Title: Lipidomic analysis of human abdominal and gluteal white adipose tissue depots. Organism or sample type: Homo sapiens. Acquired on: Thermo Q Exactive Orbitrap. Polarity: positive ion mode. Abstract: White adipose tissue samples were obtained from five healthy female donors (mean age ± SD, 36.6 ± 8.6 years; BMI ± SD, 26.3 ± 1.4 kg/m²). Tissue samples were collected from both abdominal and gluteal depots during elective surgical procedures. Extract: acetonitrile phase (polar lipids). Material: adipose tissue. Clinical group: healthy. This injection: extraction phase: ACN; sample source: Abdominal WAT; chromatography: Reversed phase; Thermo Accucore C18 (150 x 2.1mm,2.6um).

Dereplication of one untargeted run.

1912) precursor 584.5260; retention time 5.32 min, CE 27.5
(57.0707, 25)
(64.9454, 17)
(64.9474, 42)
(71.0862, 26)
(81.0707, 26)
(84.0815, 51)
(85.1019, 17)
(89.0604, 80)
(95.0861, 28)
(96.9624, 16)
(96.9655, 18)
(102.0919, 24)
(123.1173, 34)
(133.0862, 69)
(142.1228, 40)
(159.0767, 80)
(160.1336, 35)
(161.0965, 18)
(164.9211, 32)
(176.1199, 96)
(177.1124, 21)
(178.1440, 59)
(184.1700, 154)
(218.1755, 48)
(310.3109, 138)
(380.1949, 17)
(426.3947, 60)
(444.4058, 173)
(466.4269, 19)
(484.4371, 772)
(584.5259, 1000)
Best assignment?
Tentative composition C35H70NO5+. (p = 0.86).
Peaks:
- 584.5259 = C35H70NO5+ (precursor)
- 484.4371 = C29H58NO4+
- 444.4058 = C26H54NO4+
- 426.3947 = C26H52NO3+
- 310.3109 = C20H40NO+
- 218.1755 = C11H24NO3+
- 184.1700 = C11H22NO+
- 178.1440 = C8H20NO3+
- 176.1199 = C12H16O+•
- 160.1336 = C8H18NO2+
- 142.1228 = C8H16NO+
- 123.1173 = C9H15+
- 84.0815 = C5H10N+

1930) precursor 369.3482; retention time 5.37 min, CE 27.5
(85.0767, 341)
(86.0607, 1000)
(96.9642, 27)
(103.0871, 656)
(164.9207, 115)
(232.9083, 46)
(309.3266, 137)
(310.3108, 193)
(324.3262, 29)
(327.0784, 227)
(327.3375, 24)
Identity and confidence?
Likely formula C22H44N2O2 ([M+H]+, ion C22H45N2O2+). (p = 0.96).
Peaks:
- 310.3108 = C20H40NO+
- 103.0871 = C4H11N2O+
- 86.0607 = C4H8NO+
- 85.0767 = C4H9N2+
Candidates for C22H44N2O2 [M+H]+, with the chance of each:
- CCCCCCCCCCCCCCCCCC(=O)NCCNC(C)=O (in silico) 17%
- something else 83%

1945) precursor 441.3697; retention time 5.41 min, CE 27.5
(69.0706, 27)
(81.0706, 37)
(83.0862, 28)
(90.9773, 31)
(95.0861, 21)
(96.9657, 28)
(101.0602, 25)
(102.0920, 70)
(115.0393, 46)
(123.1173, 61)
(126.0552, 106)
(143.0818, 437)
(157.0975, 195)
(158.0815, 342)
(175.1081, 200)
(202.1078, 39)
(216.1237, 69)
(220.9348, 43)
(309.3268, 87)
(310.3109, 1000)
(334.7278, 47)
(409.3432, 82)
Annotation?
Likely formula C25H48N2O4 ([M+H]+, ion C25H49N2O4+). Likely class: Fatty Acyls. (p = 0.96).
Peaks:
- 409.3432 = C24H45N2O3+
- 310.3109 = C20H40NO+
- 309.3268 = C20H41N2+
- 216.1237 = C10H18NO4+
- 175.1081 = C7H15N2O3+
- 158.0815 = C7H12NO3+
- 157.0975 = C7H13N2O2+
- 143.0818 = C6H11N2O2+
- 126.0552 = C6H8NO2+
- 123.1173 = C9H15+
- 115.0393 = C5H7O3+
- 102.0920 = C5H12NO+

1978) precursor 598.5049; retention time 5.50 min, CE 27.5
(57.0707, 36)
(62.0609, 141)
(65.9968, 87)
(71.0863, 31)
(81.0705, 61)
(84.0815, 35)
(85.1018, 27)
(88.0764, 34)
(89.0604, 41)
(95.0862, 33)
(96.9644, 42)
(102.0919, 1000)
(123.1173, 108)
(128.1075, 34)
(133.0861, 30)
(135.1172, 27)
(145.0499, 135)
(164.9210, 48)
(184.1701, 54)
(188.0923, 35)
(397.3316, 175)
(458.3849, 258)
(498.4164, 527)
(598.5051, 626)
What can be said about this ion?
Tentative composition C35H68NO6+. (p = 0.53).
Peaks:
- 598.5051 = C35H68NO6+ (precursor)
- 498.4164 = C29H56NO5+
- 458.3849 = C26H52NO5+
- 184.1701 = C11H22NO+
- 145.0499 = C6H9O4+
- 123.1173 = C9H15+
- 102.0919 = C5H12NO+
- 81.0705 = C6H9+
- 65.9968 = C3NO+
- 62.0609 = C2H8NO+

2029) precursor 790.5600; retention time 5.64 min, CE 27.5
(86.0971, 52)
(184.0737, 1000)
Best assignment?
Likely formula C42H80NO10P ([M+H]+, ion C42H81NO10P+). Likely class: Glycerophospholipids. (p = 0.94).
Peaks:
- 184.0737 = C5H15NO4P+
- 86.0971 = C5H12N+

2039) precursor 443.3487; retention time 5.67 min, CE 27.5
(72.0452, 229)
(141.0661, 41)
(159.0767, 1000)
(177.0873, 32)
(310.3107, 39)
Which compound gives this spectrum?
Formula C24H46N2O5 ([M+H]+), rings plus double bonds: 3. No structure assigned.
Peaks:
- 159.0767 = C6H11N2O3+
- 141.0661 = C6H9N2O2+
- 72.0452 = C3H6NO+

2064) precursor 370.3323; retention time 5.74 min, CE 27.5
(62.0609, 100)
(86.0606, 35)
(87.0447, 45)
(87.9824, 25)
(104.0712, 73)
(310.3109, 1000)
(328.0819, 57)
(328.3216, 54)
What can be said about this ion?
Likely formula C22H43NO3 ([M+H]+, ion C22H44NO3+). (p = 0.95).
Peaks:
- 328.3216 = C20H42NO2+
- 310.3109 = C20H40NO+
- 104.0712 = C4H10NO2+
- 87.0447 = C4H7O2+
- 62.0609 = C2H8NO+
Candidates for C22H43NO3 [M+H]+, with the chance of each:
- 2-(octadecanoylamino)ethyl acetate, CCCCCCCCCCCCCCCCCC(=O)NCCOC(C)=O 21%
- something else 79%

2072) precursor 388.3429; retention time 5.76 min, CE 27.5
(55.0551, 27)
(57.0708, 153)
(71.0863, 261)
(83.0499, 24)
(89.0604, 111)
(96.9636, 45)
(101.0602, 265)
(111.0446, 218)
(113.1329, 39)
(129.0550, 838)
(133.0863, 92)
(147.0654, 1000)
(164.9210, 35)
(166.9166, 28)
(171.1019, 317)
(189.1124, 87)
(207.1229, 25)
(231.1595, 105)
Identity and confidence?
Ion formula C22H46NO4+; adduct and structure open. Likely class: Fatty Acyls. (p = 1.00).
Peaks:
- 231.1595 = C12H23O4+
- 189.1124 = C9H17O4+
- 171.1019 = C9H15O3+
- 147.0654 = C6H11O4+
- 129.0550 = C6H9O3+
- 111.0446 = C6H7O2+
- 101.0602 = C5H9O2+
- 71.0863 = C5H11+
- 57.0708 = C4H9+

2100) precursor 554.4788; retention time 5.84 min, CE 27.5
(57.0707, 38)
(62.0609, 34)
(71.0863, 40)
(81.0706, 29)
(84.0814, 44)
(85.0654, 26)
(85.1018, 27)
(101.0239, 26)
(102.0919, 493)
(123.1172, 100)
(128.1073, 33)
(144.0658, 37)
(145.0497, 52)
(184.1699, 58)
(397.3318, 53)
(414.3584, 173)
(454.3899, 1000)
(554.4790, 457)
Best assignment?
Ion formula C33H64NO5+; adduct and structure open. Likely class: Fatty Acyls. (p = 0.97).
Peaks:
- 554.4790 = C33H64NO5+ (precursor)
- 454.3899 = C27H52NO4+
- 414.3584 = C24H48NO4+
- 397.3318 = C24H45O4+
- 184.1699 = C11H22NO+
- 145.0497 = C6H9O4+
- 123.1172 = C9H15+
- 102.0919 = C5H12NO+
- 84.0814 = C5H10N+
- 71.0863 = C5H11+

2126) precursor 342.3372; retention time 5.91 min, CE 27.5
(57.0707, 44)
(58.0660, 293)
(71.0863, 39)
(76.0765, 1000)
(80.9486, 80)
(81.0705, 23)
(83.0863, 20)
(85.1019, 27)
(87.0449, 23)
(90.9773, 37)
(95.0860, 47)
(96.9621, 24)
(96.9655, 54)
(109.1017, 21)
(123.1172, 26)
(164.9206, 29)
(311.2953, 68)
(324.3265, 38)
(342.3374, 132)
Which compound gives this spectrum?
Likely formula C21H43NO2 ([M+H]+, ion C21H44NO2+). Likely class: Fatty Acyls. (p = 0.94).
Peaks:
- 342.3374 = C21H44NO2+ (precursor)
- 311.2953 = C20H39O2+
- 95.0860 = C7H11+
- 76.0765 = C3H10NO+
- 58.0660 = C3H8N+
- 57.0707 = C4H9+
Candidates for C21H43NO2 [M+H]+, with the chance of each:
- N-(2-hydroxypropyl)octadecanamide, CCCCCCCCCCCCCCCCCC(=O)NCC(C)O 48%
- something else 52%

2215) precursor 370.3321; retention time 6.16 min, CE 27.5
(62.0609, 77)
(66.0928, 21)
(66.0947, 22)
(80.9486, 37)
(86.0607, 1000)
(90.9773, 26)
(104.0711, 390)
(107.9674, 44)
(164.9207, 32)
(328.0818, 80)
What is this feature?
Likely formula C22H43NO3 ([M+H]+, ion C22H44NO3+). (p = 0.96).
Peaks:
- 104.0711 = C4H10NO2+
- 86.0607 = C4H8NO+
- 62.0609 = C2H8NO+
Candidates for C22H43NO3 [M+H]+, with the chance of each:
- N-Stearoyl GABA, CCCCCCCCCCCCCCCCCC(=O)NCCCC(=O)O 24%
- something else 76%

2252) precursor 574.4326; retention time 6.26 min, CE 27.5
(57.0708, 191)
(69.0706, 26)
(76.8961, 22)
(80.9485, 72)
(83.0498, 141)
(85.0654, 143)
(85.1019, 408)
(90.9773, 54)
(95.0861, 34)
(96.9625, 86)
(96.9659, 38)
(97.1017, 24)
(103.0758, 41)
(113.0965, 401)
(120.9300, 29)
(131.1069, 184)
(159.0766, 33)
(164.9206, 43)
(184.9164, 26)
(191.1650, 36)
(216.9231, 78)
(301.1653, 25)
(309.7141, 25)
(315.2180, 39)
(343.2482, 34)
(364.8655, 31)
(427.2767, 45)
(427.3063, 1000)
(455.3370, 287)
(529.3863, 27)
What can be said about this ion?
Likely formula C31H56O8 ([M+NH4]+, ion C31H60NO8+). (p = 0.98).
Peaks:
- 427.3063 = C24H43O6+
- 131.1069 = C7H15O2+
- 113.0965 = C7H13O+
- 103.0758 = C5H11O2+
- 85.1019 = C6H13+
- 85.0654 = C5H9O+
- 83.0498 = C5H7O+
- 57.0708 = C4H9+
Candidates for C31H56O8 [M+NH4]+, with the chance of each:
- CCCCCCC(=O)OCC(COC(=O)CCCC)(COC(=O)CCCCCC)COC(=O)CCCCCC (in silico) 21%
- something else 79%

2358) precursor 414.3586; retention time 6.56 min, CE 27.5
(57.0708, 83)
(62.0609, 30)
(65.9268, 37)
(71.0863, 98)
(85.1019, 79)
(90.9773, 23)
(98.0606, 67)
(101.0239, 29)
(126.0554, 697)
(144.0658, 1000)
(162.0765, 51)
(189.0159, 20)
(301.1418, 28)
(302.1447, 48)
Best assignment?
Ion formula C24H48NO4+; adduct and structure open. (p = 0.98).
Peaks:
- 162.0765 = C6H12NO4+
- 144.0658 = C6H10NO3+
- 126.0554 = C6H8NO2+
- 98.0606 = C5H8NO+
- 85.1019 = C6H13+
- 71.0863 = C5H11+
- 57.0708 = C4H9+

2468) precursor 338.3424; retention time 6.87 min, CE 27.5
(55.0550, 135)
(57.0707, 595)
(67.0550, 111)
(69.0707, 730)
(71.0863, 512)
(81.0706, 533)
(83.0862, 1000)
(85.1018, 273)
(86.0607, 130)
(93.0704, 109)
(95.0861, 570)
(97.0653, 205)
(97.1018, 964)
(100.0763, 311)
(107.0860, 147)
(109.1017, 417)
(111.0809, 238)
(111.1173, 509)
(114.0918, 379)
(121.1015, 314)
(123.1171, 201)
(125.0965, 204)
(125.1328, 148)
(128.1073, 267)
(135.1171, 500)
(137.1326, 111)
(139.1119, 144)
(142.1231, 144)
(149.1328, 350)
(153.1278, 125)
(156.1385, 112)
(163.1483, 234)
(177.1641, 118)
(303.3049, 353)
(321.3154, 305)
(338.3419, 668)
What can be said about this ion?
Ion formula C22H44NO+; adduct and structure open. Likely class: Fatty Acyls. May be an in-source fragment. (p = 1.00).
Peaks:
- 338.3419 = C22H44NO+ (precursor)
- 303.3049 = C22H39+
- 177.1641 = C13H21+
- 163.1483 = C12H19+
- 156.1385 = C9H18NO+
- 153.1278 = C10H17O+
- 149.1328 = C11H17+
- 142.1231 = C8H16NO+
- 139.1119 = C9H15O+
- 137.1326 = C10H17+
- 135.1171 = C10H15+
- 128.1073 = C7H14NO+
- 125.1328 = C9H17+
- 125.0965 = C8H13O+
- 123.1171 = C9H15+
- 121.1015 = C9H13+
- 114.0918 = C6H12NO+
- 111.1173 = C8H15+
- 111.0809 = C7H11O+
- 109.1017 = C8H13+
- 107.0860 = C8H11+
- 100.0763 = C5H10NO+
- 97.1018 = C7H13+
- 97.0653 = C6H9O+
- 95.0861 = C7H11+
- 93.0704 = C7H9+
- 86.0607 = C4H8NO+
- 85.1018 = C6H13+
- 83.0862 = C6H11+
- 81.0706 = C6H9+
- 71.0863 = C5H11+
- 69.0707 = C5H9+
- 67.0550 = C5H7+
- 57.0707 = C4H9+
- 55.0550 = C4H7+

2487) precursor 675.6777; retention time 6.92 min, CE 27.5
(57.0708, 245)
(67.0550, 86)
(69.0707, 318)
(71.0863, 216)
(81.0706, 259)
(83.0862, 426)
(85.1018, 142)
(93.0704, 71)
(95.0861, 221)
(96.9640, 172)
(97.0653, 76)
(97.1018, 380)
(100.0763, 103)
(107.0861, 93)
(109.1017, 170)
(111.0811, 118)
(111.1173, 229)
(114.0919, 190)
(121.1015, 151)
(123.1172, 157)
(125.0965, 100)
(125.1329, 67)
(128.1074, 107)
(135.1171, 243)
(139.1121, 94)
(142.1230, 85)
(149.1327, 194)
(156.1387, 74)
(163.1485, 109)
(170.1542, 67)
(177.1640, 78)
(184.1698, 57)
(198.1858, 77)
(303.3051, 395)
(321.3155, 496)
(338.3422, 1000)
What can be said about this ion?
Ion formula C44H87N2O2+; adduct and structure open. Likely class: Fatty Acyls. (p = 0.99).
Peaks:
- 338.3422 = C22H44NO+
- 303.3051 = C22H39+
- 198.1858 = C12H24NO+
- 184.1698 = C11H22NO+
- 177.1640 = C13H21+
- 170.1542 = C10H20NO+
- 163.1485 = C12H19+
- 156.1387 = C9H18NO+
- 149.1327 = C11H17+
- 142.1230 = C8H16NO+
- 139.1121 = C9H15O+
- 135.1171 = C10H15+
- 128.1074 = C7H14NO+
- 125.1329 = C9H17+
- 125.0965 = C8H13O+
- 123.1172 = C9H15+
- 121.1015 = C9H13+
- 114.0919 = C6H12NO+
- 111.1173 = C8H15+
- 111.0811 = C7H11O+
- 109.1017 = C8H13+
- 107.0861 = C8H11+
- 100.0763 = C5H10NO+
- 97.1018 = C7H13+
- 97.0653 = C6H9O+
- 95.0861 = C7H11+
- 93.0704 = C7H9+
- 85.1018 = C6H13+
- 83.0862 = C6H11+
- 81.0706 = C6H9+
- 71.0863 = C5H11+
- 69.0707 = C5H9+
- 67.0550 = C5H7+
- 57.0708 = C4H9+

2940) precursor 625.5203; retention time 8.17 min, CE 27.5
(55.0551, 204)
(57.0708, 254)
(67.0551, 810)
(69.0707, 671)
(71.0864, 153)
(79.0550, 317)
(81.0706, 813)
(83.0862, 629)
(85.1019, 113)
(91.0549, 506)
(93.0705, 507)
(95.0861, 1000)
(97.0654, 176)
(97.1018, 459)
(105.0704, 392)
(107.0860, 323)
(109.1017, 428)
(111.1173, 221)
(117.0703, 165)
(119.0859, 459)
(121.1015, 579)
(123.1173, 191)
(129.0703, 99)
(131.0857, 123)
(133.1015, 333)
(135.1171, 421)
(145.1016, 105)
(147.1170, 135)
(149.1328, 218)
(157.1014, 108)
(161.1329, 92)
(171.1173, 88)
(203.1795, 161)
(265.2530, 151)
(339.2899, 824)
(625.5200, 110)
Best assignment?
Ion formula C41H69O4+; adduct and structure open. Likely class: Glycerolipids. (p = 0.99).
Peaks:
- 625.5200 = C41H69O4+ (precursor)
- 339.2899 = C21H39O3+
- 265.2530 = C18H33O+
- 203.1795 = C15H23+
- 171.1173 = C13H15+
- 161.1329 = C12H17+
- 157.1014 = C12H13+
- 149.1328 = C11H17+
- 147.1170 = C11H15+
- 145.1016 = C11H13+
- 135.1171 = C10H15+
- 133.1015 = C10H13+
- 131.0857 = C10H11+
- 129.0703 = C10H9+
- 123.1173 = C9H15+
- 121.1015 = C9H13+
- 119.0859 = C9H11+
- 117.0703 = C9H9+
- 111.1173 = C8H15+
- 109.1017 = C8H13+
- 107.0860 = C8H11+
- 105.0704 = C8H9+
- 97.1018 = C7H13+
- 97.0654 = C6H9O+
- 95.0861 = C7H11+
- 93.0705 = C7H9+
- 91.0549 = C7H7+
- 85.1019 = C6H13+
- 83.0862 = C6H11+
- 81.0706 = C6H9+
- 79.0550 = C6H7+
- 71.0864 = C5H11+
- 69.0707 = C5H9+
- 67.0551 = C5H7+
- 57.0708 = C4H9+
- 55.0551 = C4H7+

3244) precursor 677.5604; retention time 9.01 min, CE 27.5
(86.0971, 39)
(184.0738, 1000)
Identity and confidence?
Lipid: SM 32:0;O2 (C37H77N2O6P, [M+H]+). Only the total of carbons and double bonds is known.
Peaks:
- 184.0738 = C5H15NO4P+

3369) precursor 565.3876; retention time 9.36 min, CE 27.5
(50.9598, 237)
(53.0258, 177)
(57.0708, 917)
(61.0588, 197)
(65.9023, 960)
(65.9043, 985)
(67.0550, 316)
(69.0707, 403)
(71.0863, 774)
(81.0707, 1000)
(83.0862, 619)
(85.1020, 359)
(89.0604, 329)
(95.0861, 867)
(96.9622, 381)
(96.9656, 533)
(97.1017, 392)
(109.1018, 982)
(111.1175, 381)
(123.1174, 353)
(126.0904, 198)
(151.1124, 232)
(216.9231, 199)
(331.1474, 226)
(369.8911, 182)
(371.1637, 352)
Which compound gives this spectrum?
Tentative composition C31H58KO6+.
Peaks:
- 151.1124 = C10H15O+
- 123.1174 = C9H15+
- 111.1175 = C8H15+
- 109.1018 = C8H13+
- 97.1017 = C7H13+
- 95.0861 = C7H11+
- 85.1020 = C6H13+
- 83.0862 = C6H11+
- 81.0707 = C6H9+
- 71.0863 = C5H11+
- 69.0707 = C5H9+
- 67.0550 = C5H7+
- 57.0708 = C4H9+
